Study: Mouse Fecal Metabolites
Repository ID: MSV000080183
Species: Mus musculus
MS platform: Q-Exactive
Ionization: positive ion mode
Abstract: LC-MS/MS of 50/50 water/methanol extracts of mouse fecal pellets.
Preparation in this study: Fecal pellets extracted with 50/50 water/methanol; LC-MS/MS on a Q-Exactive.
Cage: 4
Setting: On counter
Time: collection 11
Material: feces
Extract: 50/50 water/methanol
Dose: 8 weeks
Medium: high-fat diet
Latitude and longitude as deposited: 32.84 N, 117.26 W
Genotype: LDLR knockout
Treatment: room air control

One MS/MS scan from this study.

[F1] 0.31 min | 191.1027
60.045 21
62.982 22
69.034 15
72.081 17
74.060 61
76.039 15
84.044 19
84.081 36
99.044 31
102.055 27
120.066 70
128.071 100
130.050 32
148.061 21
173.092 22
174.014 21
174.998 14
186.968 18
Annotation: Ion C7H15N2O4+, likely [M+H]+ of C7H14N2O4; structure open.
Assigned peaks: m/z 60.045 C2H6NO+ | m/z 69.034 C4H5O+ | m/z 72.081 C4H10N+ | m/z 74.060 C3H8NO+ | m/z 76.039 C2H6NO2+ | m/z 84.044 C4H6NO+ | m/z 84.081 C5H10N+ | m/z 99.044 C5H7O2+ | m/z 102.055 C4H8NO2+ | m/z 120.066 C4H10NO3+ | m/z 128.071 C6H10NO2+ | m/z 130.050 C5H8NO3+ | m/z 148.061 C5H10NO4+ | m/z 173.092 C7H13N2O3+
